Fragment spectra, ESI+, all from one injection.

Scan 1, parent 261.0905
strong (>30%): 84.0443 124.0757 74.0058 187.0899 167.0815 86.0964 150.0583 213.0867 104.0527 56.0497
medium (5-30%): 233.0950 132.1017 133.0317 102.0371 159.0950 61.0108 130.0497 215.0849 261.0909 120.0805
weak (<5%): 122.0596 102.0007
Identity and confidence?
C10H17N2O4S+; most likely C10H16N2O4S as [M+H]+. No structure assigned. Retention time: 186 s.
Fragment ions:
- 261.0909: C10H17N2O4S+ (precursor)
- 233.0950: C9H17N2O3S+ (loss of CO)
- 215.0849: C9H15N2O2S+ (loss of CH2O2)
- 213.0867: C9H13N2O4+ (loss of CH4S)
- 187.0899: C8H15N2OS+ (loss of C2H2O3)
- 167.0815: C8H11N2O2+ (loss of C2H6O2S)
- 159.0950: C7H15N2S+
- 150.0583: C5H12NO2S+
- 133.0317: C5H9O2S+
- 132.1017: C6H14NO2+
- 130.0497: C5H8NO3+
- 124.0757: C7H10NO+
- 122.0596: C7H8NO+
- 120.0805: C8H10N+
- 104.0527: C4H10NS+
- 102.0371: C4H8NS+
- 102.0007: C3H4NOS+
- 86.0964: C5H12N+
- 84.0443: C4H6NO+
- 74.0058: C2H4NS+
- 61.0108: C2H5S+
- 56.0497: C3H6N+

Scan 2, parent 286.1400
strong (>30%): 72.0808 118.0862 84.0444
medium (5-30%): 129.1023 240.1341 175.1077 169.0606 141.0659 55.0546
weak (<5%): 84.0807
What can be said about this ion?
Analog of Pyroglutamylvaline (CC(C)C(NC(=O)C1CCC(=O)N1)C(=O)O); mass difference +57.0215, +C2H3NO. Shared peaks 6, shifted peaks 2. Ion C12H20N3O5+, neutral C12H19N3O5. The link is tentative. Retention time: 188 s.
Fragment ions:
- 240.1341: C11H18N3O3+ (loss of CH2O2)
- 175.1077: C7H15N2O3+
- 141.0659: C6H9N2O2+
- 129.1023: C6H13N2O+
- 118.0862: C5H12NO2+
- 84.0444: C4H6NO+
- 72.0808: C4H10N+
- 55.0546: C4H7+

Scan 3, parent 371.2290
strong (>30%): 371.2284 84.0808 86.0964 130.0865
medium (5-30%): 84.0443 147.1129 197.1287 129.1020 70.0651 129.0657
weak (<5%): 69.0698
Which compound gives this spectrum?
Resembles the [M+H]+ spectrum of PyroGlu-Pro-Lys (NCCCCC(NC(=O)C1CCCN1C(=O)C1CCC(=O)N1)C(=O)O, m/z 355.1976); the precursor differs by +CH4. 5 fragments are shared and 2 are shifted. Formula C17H30N4O5, [M+H]+. The scaffold is a hypothesis. Retention time: 177 s.
Fragment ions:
- 371.2284: C17H31N4O5+ (precursor)
- 197.1287: C10H17N2O2+
- 147.1129: C6H15N2O2+
- 130.0865: C6H12NO2+
- 129.1020: C6H13N2O+
- 86.0964: C5H12N+
- 84.0808: C5H10N+
- 84.0443: C4H6NO+
- 70.0651: C4H8N+

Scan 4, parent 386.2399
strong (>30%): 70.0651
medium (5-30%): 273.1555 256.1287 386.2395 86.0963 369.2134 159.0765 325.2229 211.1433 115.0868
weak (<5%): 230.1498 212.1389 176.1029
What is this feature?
C17H32N5O5+; most likely C17H31N5O5 as [M+H]+. No structure assigned. Class: Polypeptides. Retention time: 178 s.
Ranked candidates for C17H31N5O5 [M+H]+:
- CCC(C)C(N)C(=O)N1CCCC1C(=O)NC(CCCNC(N)=O)C(=O)O (in silico), p=22%
- something else, p=78%
Fragment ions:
- 386.2395: C17H32N5O5+ (precursor)
- 369.2134: C17H29N4O5+ (loss of NH3)
- 325.2229: C16H29N4O3+ (loss of CH3NO2)
- 273.1555: C11H21N4O4+
- 256.1287: C11H18N3O4+
- 230.1498: C10H20N3O3+
- 212.1389: C10H18N3O2+
- 211.1433: C11H19N2O2+
- 176.1029: C6H14N3O3+
- 159.0765: C6H11N2O3+
- 115.0868: C5H11N2O+
- 86.0963: C5H12N+
- 70.0651: C4H8N+

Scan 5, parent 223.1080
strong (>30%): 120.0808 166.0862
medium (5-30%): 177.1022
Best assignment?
Level 2: Glycyl-L-phenylalanine | C11H14N2O3 | [M+H]+ | NCC(=O)NC(Cc1ccccc1)C(=O)O. Compound class: Organic acids and derivatives / Carboxylic acids and derivatives. Retention time: 179 s.
Fragment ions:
- 177.1022: C10H13N2O+ (loss of CH2O2)
- 166.0862: C9H12NO2+ (loss of C2H3NO)
- 120.0808: C8H10N+ phenylalanine immonium

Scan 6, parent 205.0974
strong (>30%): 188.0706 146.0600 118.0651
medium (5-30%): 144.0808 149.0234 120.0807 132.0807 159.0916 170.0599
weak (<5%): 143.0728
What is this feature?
Tryptophan, C11H12N2O2, [M+H]+, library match (level 2). SMILES c1ccc2c(CC(N)C(=O)O)c[nH]c2c1 Isomers are not excluded. Belongs to Indoles and derivatives. Retention time: 177 s.
Fragment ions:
- 188.0706: C11H10NO2+ (loss of NH3)
- 170.0599: C11H8NO+ (loss of H2O + NH3)
- 159.0916: C10H11N2+ tryptophan immonium
- 146.0600: C9H8NO+ (loss of C2H5NO)
- 144.0808: C10H10N+ (loss of CH3NO2)
- 132.0807: C9H10N+ (loss of C2H3NO2)
- 118.0651: C8H8N+ (loss of C3H5NO2)

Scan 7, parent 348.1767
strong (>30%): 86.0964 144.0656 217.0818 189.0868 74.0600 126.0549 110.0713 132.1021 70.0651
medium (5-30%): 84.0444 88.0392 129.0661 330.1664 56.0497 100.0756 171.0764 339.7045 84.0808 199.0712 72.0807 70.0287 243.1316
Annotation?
C14H26N3O7+; most likely C14H25N3O7 as [M+H]+. No structure assigned. Retention time: 188 s.
Ranked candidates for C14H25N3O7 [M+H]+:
- Asp-Thr-Leu, CC(C)CC(NC(=O)C(NC(=O)C(N)CC(=O)O)C(C)O)C(=O)O, p=10%
- Asp-Thr-Ile, CCC(C)C(NC(=O)C(NC(=O)C(N)CC(=O)O)C(C)O)C(=O)O, p=8%
- something else, p=82%
Fragment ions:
- 330.1664: C14H24N3O6+ (loss of H2O)
- 217.0818: C8H13N2O5+
- 199.0712: C8H11N2O4+
- 189.0868: C7H13N2O4+
- 171.0764: C7H11N2O3+
- 144.0656: C6H10NO3+
- 132.1021: C6H14NO2+
- 129.0661: C5H9N2O2+
- 126.0549: C6H8NO2+
- 110.0713: C5H8N3+
- 100.0756: C5H10NO+
- 88.0392: C3H6NO2+
- 86.0964: C5H12N+
- 84.0808: C5H10N+
- 84.0444: C4H6NO+
- 74.0600: C3H8NO+
- 72.0807: C4H10N+
- 70.0651: C4H8N+
- 70.0287: C3H4NO+
- 56.0497: C3H6N+

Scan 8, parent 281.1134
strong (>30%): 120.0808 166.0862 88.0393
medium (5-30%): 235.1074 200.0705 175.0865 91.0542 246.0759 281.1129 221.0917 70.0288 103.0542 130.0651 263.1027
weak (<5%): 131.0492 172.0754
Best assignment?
C13H16N2O5, seen as [M+H]+. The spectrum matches Asp-Phe, c1ccccc1CC(N=C(O)C(N)CC(=O)O)C(=O)O (MSI level 2). No standard was run, so an isomer is possible. Compound class: Organic acids and derivatives > Carboxylic acids and derivatives. Retention time: 183 s.
Fragment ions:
- 281.1129: C13H17N2O5+ (precursor)
- 263.1027: C13H15N2O4+ (loss of H2O)
- 246.0759: C13H12NO4+ (loss of H2O + NH3)
- 235.1074: C12H15N2O3+ (loss of CH2O2)
- 221.0917: C11H13N2O3+ (loss of C2H4O2)
- 200.0705: C12H10NO2+ (loss of CH7NO3)
- 175.0865: C10H11N2O+
- 172.0754: C11H10NO+
- 166.0862: C9H12NO2+
- 131.0492: C9H7O+
- 130.0651: C9H8N+
- 120.0808: C8H10N+ phenylalanine immonium
- 103.0542: C8H7+
- 91.0542: C7H7+ benzyl/tropylium
- 88.0393: C3H6NO2+
- 70.0288: C3H4NO+

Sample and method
Organism or sample type: Homo sapiens
Acquired on: Q Exactive
Sample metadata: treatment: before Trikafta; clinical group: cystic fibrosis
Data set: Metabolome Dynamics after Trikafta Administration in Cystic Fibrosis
